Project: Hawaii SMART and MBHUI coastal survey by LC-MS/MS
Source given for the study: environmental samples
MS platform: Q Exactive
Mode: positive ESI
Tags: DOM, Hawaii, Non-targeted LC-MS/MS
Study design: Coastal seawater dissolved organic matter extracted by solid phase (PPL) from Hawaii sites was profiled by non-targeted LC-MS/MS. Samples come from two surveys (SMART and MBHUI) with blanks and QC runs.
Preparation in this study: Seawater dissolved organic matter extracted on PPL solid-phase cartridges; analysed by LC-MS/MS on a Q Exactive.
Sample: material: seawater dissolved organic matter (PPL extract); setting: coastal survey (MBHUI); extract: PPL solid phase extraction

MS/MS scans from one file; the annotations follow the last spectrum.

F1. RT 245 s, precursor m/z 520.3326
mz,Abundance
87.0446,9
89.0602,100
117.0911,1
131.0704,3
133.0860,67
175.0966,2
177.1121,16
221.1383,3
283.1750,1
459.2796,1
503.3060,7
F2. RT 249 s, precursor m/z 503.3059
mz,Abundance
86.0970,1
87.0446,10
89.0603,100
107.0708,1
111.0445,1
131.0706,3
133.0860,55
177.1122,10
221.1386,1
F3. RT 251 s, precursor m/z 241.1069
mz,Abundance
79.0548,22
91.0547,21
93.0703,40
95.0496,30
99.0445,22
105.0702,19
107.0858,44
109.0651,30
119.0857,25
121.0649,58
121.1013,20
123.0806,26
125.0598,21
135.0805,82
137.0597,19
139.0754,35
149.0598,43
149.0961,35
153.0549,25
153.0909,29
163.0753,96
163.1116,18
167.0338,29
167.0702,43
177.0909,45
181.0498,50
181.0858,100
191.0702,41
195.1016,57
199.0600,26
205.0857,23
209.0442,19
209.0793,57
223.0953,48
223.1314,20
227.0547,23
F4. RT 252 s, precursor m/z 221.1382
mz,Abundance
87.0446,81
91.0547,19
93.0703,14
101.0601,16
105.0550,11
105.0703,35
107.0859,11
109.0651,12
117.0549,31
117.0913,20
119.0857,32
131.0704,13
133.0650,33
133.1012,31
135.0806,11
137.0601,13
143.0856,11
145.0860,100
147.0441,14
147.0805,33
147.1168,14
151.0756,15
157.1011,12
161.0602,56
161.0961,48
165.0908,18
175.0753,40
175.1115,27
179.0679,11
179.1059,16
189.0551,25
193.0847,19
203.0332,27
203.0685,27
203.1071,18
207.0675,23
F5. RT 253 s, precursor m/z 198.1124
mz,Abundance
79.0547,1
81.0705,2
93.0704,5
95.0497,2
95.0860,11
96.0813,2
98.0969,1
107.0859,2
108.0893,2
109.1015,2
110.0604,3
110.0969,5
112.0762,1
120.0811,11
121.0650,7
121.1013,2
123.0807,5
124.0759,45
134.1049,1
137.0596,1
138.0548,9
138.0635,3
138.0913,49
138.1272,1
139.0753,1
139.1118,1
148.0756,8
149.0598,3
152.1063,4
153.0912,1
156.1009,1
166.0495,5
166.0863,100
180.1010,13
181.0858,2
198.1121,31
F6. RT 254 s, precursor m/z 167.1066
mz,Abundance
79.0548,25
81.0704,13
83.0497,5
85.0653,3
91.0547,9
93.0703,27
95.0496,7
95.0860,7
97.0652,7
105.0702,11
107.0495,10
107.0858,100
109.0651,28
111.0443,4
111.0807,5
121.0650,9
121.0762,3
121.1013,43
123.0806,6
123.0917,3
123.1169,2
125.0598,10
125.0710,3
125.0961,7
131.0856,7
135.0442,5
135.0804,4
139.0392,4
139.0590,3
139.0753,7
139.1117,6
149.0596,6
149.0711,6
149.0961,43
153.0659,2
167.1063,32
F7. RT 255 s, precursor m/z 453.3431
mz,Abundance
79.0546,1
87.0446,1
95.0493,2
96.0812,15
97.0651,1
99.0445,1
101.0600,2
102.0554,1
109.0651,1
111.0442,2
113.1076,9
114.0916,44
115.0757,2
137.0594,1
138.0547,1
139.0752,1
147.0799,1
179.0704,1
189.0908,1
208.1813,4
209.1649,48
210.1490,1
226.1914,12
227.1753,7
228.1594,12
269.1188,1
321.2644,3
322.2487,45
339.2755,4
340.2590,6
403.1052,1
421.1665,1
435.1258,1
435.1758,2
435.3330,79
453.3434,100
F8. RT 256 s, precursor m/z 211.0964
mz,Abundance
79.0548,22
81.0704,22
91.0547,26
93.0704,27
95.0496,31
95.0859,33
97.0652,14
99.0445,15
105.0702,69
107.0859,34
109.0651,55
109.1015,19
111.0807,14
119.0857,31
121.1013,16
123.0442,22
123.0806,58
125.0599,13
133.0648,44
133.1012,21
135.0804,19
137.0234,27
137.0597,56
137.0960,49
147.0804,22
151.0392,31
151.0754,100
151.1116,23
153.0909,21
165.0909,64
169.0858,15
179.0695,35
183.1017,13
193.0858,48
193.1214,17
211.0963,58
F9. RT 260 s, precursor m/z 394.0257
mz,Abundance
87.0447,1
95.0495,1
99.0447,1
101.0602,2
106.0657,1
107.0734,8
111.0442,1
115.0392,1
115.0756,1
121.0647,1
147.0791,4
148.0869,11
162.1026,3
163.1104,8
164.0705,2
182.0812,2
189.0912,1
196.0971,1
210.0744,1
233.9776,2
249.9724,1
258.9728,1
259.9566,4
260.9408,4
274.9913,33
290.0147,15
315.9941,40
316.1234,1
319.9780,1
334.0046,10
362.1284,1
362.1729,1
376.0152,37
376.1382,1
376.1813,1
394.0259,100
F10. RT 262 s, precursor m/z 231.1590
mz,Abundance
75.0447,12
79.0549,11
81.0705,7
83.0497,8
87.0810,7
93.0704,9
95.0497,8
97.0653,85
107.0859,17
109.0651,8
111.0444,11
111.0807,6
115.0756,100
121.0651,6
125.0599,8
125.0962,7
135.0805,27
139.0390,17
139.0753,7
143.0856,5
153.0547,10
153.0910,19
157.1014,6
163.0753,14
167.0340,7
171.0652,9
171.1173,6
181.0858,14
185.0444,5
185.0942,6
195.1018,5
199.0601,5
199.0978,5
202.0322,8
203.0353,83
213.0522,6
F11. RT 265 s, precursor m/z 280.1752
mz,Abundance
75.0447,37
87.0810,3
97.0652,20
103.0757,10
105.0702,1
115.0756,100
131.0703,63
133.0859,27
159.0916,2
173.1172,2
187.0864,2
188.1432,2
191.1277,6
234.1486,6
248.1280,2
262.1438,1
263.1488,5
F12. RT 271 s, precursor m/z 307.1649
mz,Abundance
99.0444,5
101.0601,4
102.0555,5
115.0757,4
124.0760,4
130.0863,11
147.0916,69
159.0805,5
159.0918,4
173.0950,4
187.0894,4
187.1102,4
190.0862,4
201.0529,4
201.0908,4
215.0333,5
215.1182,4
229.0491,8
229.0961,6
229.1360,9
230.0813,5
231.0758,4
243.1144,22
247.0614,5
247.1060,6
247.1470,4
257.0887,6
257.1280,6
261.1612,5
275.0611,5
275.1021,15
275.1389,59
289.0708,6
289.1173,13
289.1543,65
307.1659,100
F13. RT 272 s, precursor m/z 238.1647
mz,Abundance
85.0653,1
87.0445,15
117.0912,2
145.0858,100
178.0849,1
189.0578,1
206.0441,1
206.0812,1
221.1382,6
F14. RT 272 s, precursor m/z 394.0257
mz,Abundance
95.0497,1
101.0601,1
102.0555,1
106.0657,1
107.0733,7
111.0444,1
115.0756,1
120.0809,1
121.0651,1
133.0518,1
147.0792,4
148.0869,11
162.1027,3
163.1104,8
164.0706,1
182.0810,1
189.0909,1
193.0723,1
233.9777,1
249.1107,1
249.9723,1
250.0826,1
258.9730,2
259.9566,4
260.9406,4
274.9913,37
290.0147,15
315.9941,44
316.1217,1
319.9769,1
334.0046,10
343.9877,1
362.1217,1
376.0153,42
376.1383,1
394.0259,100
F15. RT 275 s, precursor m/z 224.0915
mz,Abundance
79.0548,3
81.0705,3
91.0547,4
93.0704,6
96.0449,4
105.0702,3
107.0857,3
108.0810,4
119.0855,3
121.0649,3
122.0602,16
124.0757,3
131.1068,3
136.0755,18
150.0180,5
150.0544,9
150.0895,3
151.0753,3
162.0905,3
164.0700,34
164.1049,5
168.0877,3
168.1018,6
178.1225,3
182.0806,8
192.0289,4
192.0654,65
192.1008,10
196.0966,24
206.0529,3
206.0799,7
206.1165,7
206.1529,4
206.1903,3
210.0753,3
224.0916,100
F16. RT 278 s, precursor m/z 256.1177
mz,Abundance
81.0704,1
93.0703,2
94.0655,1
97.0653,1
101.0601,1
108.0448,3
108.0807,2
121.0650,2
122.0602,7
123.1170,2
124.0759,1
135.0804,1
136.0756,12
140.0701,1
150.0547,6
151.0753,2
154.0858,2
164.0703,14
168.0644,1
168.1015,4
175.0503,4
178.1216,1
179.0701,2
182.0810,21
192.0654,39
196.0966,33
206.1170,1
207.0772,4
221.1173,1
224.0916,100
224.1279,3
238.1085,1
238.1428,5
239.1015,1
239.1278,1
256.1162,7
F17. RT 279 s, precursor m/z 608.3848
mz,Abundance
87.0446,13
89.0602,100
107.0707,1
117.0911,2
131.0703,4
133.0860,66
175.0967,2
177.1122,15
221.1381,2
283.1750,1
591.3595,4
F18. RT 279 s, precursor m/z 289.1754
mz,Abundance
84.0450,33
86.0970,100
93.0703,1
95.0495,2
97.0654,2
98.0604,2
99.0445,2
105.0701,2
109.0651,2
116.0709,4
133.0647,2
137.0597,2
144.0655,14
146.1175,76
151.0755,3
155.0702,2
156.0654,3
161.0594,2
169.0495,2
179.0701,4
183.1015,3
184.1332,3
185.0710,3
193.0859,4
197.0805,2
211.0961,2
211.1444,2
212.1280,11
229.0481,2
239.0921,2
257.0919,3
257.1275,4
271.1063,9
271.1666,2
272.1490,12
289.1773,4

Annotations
F1 (520.3326): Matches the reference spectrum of undecaethylene glycol. Formula C22H46O12, ion [M+NH4]+, structure OCCOCCOCCOCCOCCOCCOCCOCCOCCOCCOCCO. Compound class: Organooxygen compounds.
Peak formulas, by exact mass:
- 87.0446 = C4H7O2+
- 89.0602 = C4H9O2+
- 131.0704 = C6H11O3+
- 133.0860 = C6H13O3+
- 175.0966 = C8H15O4+
- 177.1121 = C8H17O4+
- 221.1383 = C10H21O5+
F2 (503.3059): Neutral formula C22H46O12 ([M+H]+); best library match undecaethylene glycol, SMILES OCCOCCOCCOCCOCCOCCOCCOCCOCCOCCOCCO. Class: Organooxygen compounds.
Peak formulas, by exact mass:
- 87.0446 = C4H7O2+
- 89.0603 = C4H9O2+
- 107.0708 = C4H11O3+
- 131.0706 = C6H11O3+
- 133.0860 = C6H13O3+
- 177.1122 = C8H17O4+
- 221.1386 = C10H21O5+
F3 (241.1069): The ion is C12H17O5+. (p = 1.00).
Peak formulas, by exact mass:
- 79.0548 = C6H7+
- 91.0547 = C7H7+
- 93.0703 = C7H9+
- 95.0496 = C6H7O+
- 99.0445 = C5H7O2+
- 105.0702 = C8H9+
- 107.0858 = C8H11+
- 109.0651 = C7H9O+
- 119.0857 = C9H11+
- 121.0649 = C8H9O+
- 121.1013 = C9H13+
- 123.0806 = C8H11O+
- 125.0598 = C7H9O2+
- 135.0805 = C9H11O+
- 137.0597 = C8H9O2+
- 139.0754 = C8H11O2+
- 149.0598 = C9H9O2+ (C3H8O3 lost)
- 149.0961 = C10H13O+ (C2H4O4 lost)
- 153.0549 = C8H9O3+ (C4H8O2 lost)
- 153.0909 = C9H13O2+ (C3H4O3 lost)
- 163.0753 = C10H11O2+ (C2H6O3 lost)
- 163.1116 = C11H15O+ (CH2O4 lost)
- 167.0338 = C8H7O4+ (C4H10O lost)
- 167.0702 = C9H11O3+ (C3H6O2 lost)
- 177.0909 = C11H13O2+ (CH2O2 + H2O lost)
- 181.0498 = C9H9O4+ (C3H8O lost)
- 181.0858 = C10H13O3+ (C2H4O2 lost)
- 191.0702 = C11H11O3+ (CH6O2 lost)
- 195.1016 = C11H15O3+ (CH2O2 lost)
- 199.0600 = C9H11O5+ (C3H6 lost)
- 205.0857 = C12H13O3+ (2 H2O lost)
F4 (221.1382): Ion C10H21O5+, likely [M+H]+ of C10H20O5; structure open.
Peak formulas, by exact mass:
- 87.0446 = C4H7O2+
- 91.0547 = C7H7+
- 93.0703 = C7H9+
- 101.0601 = C5H9O2+
- 105.0550 = C4H9O3+
- 105.0703 = C8H9+
- 107.0859 = C8H11+
- 109.0651 = C7H9O+
- 117.0549 = C5H9O3+
- 117.0913 = C6H13O2+
- 119.0857 = C9H11+
- 131.0704 = C6H11O3+ (C4H10O2 lost)
- 133.0650 = C9H9O+ (CH12O4 lost)
- 135.0806 = C9H11O+ (CH10O4 lost)
- 137.0601 = C8H9O2+ (C2H12O3 lost)
- 145.0860 = C7H13O3+ (C3H8O2 lost)
- 151.0756 = C9H11O2+ (CH10O3 lost)
F5 (198.1124): The ion is C10H16NO3+.
Peak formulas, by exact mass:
- 93.0704 = C7H9+
- 95.0860 = C7H11+
- 110.0969 = C7H12N+ (C3H4O3 lost)
- 120.0811 = C8H10N+ (C2H6O3 lost)
- 121.0650 = C8H9O+ (C2H7NO2 lost)
- 123.0807 = C8H11O+ (C2H5NO2 lost)
- 124.0759 = C7H10NO+ (C3H6O2 lost)
- 138.0548 = C7H8NO2+ (C3H8O lost)
- 138.0913 = C8H12NO+ (C2H4O2 lost)
- 148.0756 = C9H10NO+ (CH6O2 lost)
- 166.0863 = C9H12NO2+ (CH4O lost)
- 198.1121 = C10H16NO3+ precursor
F6 (167.1066): The ion is C10H15O2+.
Peak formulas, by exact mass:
- 79.0548 = C6H7+ (C4H8O2 lost)
- 81.0704 = C6H9+ (C4H6O2 lost)
- 83.0497 = C5H7O+ (C5H8O lost)
- 91.0547 = C7H7+ (C3H8O2 lost)
- 93.0703 = C7H9+ (C3H6O2 lost)
- 95.0496 = C6H7O+ (C4H8O lost)
- 95.0860 = C7H11+ (C3H4O2 lost)
- 97.0652 = C6H9O+ (C4H6O lost)
- 105.0702 = C8H9+ (C2H6O2 lost)
- 107.0495 = C7H7O+ (C3H8O lost)
- 107.0858 = C8H11+ (C2H4O2 lost)
- 109.0651 = C7H9O+ (C3H6O lost)
- 111.0443 = C6H7O2+ (C4H8 lost)
- 111.0807 = C7H11O+ (C3H4O lost)
- 121.0650 = C8H9O+ (C2H6O lost)
- 121.1013 = C9H13+ (CH2O2 lost)
- 123.0806 = C8H11O+ (C2H4O lost)
- 125.0598 = C7H9O2+ (C3H6 lost)
- 125.0961 = C8H13O+ (C2H2O lost)
- 131.0856 = C10H11+ (2 H2O lost)
- 139.0753 = C8H11O2+ (C2H4 lost)
- 139.1117 = C9H15O+ (CO lost)
- 149.0961 = C10H13O+ (H2O lost)
- 167.1063 = C10H15O2+ precursor
F7 (453.3431): The ion is C24H45N4O4+. Class: Lactams.
Peak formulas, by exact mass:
- 96.0812 = C6H10N+
- 113.1076 = C6H13N2+
- 114.0916 = C6H12NO+
- 208.1813 = C12H22N3+
- 209.1649 = C12H21N2O+
- 226.1914 = C12H24N3O+
- 227.1753 = C12H23N2O2+
- 228.1594 = C12H22NO3+
- 339.2755 = C18H35N4O2+
- 435.3330 = C24H43N4O3+ (H2O lost)
- 453.3434 = C24H45N4O4+ precursor
F8 (211.0964): The ion is C11H15O4+.
Peak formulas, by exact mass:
- 79.0548 = C6H7+
- 81.0704 = C6H9+
- 91.0547 = C7H7+
- 93.0704 = C7H9+
- 95.0496 = C6H7O+
- 95.0859 = C7H11+
- 97.0652 = C6H9O+
- 99.0445 = C5H7O2+
- 105.0702 = C8H9+
- 107.0859 = C8H11+
- 109.0651 = C7H9O+
- 109.1015 = C8H13+
- 111.0807 = C7H11O+
- 119.0857 = C9H11+ (C2H4O4 lost)
- 121.1013 = C9H13+ (C2H2O4 lost)
- 123.0442 = C7H7O2+ (C4H8O2 lost)
- 123.0806 = C8H11O+ (C3H4O3 lost)
- 125.0599 = C7H9O2+ (C4H6O2 lost)
- 133.0648 = C9H9O+ (C2H6O3 lost)
- 133.1012 = C10H13+ (CH2O4 lost)
- 135.0804 = C9H11O+ (C2H4O3 lost)
- 137.0234 = C7H5O3+ (C4H10O lost)
- 137.0597 = C8H9O2+ (C3H6O2 lost)
- 137.0960 = C9H13O+ (C2H2O3 lost)
- 147.0804 = C10H11O+ (CH2O2 + H2O lost)
- 151.0392 = C8H7O3+ (C3H8O lost)
- 151.0754 = C9H11O2+ (C2H4O2 lost)
- 153.0909 = C9H13O2+ (C2H2O2 lost)
- 165.0909 = C10H13O2+ (CH2O2 lost)
- 169.0858 = C9H13O3+ (C2H2O lost)
- 183.1017 = C10H15O3+ (CO lost)
- 193.0858 = C11H13O3+ (H2O lost)
- 211.0963 = C11H15O4+ precursor
F9 (394.0257): No confident match or formula.
F10 (231.1590): The ion is C12H23O4+. (p = 0.91).
Peak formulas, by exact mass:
- 75.0447 = C3H7O2+
- 79.0549 = C6H7+
- 81.0705 = C6H9+
- 83.0497 = C5H7O+
- 87.0810 = C5H11O+
- 93.0704 = C7H9+
- 95.0497 = C6H7O+
- 97.0653 = C6H9O+
- 107.0859 = C8H11+
- 109.0651 = C7H9O+
- 111.0444 = C6H7O2+
- 111.0807 = C7H11O+
- 115.0756 = C6H11O2+
- 121.0651 = C8H9O+
- 125.0599 = C7H9O2+
- 125.0962 = C8H13O+
- 135.0805 = C9H11O+ (C3H12O3 lost)
- 143.0856 = C11H11+ (CH12O4 lost)
- 153.0910 = C9H13O2+ (C3H10O2 lost)
F11 (280.1752): Ion C12H26NO6+, likely [M+NH4]+ of C12H22O6; structure open.
Peak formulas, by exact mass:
- 75.0447 = C3H7O2+
- 97.0652 = C6H9O+
- 103.0757 = C5H11O2+
- 115.0756 = C6H11O2+
- 131.0703 = C6H11O3+
- 133.0859 = C6H13O3+
- 191.1277 = C9H19O4+ (C3H7NO2 lost)
- 263.1488 = C12H23O6+ (NH3 lost)
F12 (307.1649): The ion is C16H23N2O4+. (p = 0.95).
Peak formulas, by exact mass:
- 99.0444 = C5H7O2+
- 101.0601 = C5H9O2+
- 102.0555 = C4H8NO2+
- 115.0757 = C6H11O2+
- 124.0760 = C7H10NO+
- 130.0863 = C6H12NO2+
- 147.0916 = C9H11N2+
- 159.0805 = C11H11O+
- 159.0918 = C10H11N2+
- 190.0862 = C11H12NO2+
- 201.0908 = C13H13O2+
- 215.1182 = C13H15N2O+ (C3H8O3 lost)
- 230.0813 = C13H12NO3+ (C3H11NO lost)
- 243.1144 = C14H15N2O2+ (C2H8O2 lost)
- 261.1612 = C15H21N2O2+ (CH2O2 lost)
- 275.1389 = C15H19N2O3+ (CH4O lost)
- 307.1659 = C16H23N2O4+ precursor
F13 (238.1647): Ion C10H24NO5+, likely [M+NH4]+ of C10H20O5; structure open. (p = 0.99).
Peak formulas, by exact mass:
- 87.0445 = C4H7O2+
- 145.0858 = C7H13O3+ (C3H11NO2 lost)
- 221.1382 = C10H21O5+ (NH3 lost)
F14 (394.0257): No confident match or formula.
F15 (224.0915): The ion is C11H14NO4+.
Peak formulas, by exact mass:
- 79.0548 = C6H7+
- 81.0705 = C6H9+
- 91.0547 = C7H7+
- 93.0704 = C7H9+
- 96.0449 = C5H6NO+
- 105.0702 = C8H9+
- 107.0857 = C8H11+
- 108.0810 = C7H10N+
- 119.0855 = C9H11+
- 121.0649 = C8H9O+
- 122.0602 = C7H8NO+
- 124.0757 = C7H10NO+
- 136.0755 = C8H10NO+ (C3H4O3 lost)
- 151.0753 = C9H11O2+ (C2H3NO2 lost)
- 168.1018 = C9H14NO2+ (C2O2 lost)
- 192.0654 = C10H10NO3+ (CH4O lost)
- 196.0966 = C10H14NO3+ (CO lost)
- 224.0916 = C11H14NO4+ precursor
F16 (256.1177): Ion C12H18NO5+, likely [M+H]+ of C12H17NO5; structure open. (p = 0.93).
Peak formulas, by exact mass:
- 122.0602 = C7H8NO+
- 136.0756 = C8H10NO+
- 150.0547 = C8H8NO2+
- 164.0703 = C9H10NO2+ (C3H8O3 lost)
- 182.0810 = C9H12NO3+ (C3H6O2 lost)
- 192.0654 = C10H10NO3+ (C2H8O2 lost)
- 196.0966 = C10H14NO3+ (C2H4O2 lost)
- 224.0916 = C11H14NO4+ (CH4O lost)
- 256.1162 = C12H18NO5+ precursor
Candidates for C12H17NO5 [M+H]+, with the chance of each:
- COC(=O)CCC1(C)C=C(CC(=O)OC)NC1=O 8%
- COC(=O)C=C1CNC(=O)C1(C)CCC(=O)OC 6%
- COC(=O)CCC1C(=O)NC2(C)OC(=O)CC12C 4%
- not listed 82%
F17 (608.3848): C26H54O14, [M+NH4]+: HO-PEG13-OH or an isomer (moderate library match). C(CO)OCCOCCOCCOCCOCCOCCOCCOCCOCCOCCOCCOCCO.
Peak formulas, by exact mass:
- 87.0446 = C4H7O2+
- 89.0602 = C4H9O2+
- 117.0911 = C6H13O2+
- 133.0860 = C6H13O3+
- 177.1122 = C8H17O4+
- 221.1381 = C10H21O5+
F18 (289.1754): Ion C13H25N2O5+, likely [M+H]+ of C13H24N2O5; structure open. Class: Carboxylic acids and derivatives. (p = 0.97).
Peak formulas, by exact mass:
- 84.0450 = C4H6NO+
- 86.0970 = C5H12N+
- 116.0709 = C5H10NO2+
- 144.0655 = C6H10NO3+
- 146.1175 = C7H16NO2+
- 212.1280 = C11H18NO3+ (C2H7NO2 lost)
- 289.1773 = C13H25N2O5+ precursor
Candidates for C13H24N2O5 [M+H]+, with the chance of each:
- COC(=O)C(N)CCC(=O)NC(CC(C)C)C(=O)OC (in silico) 13%
- not listed 87%
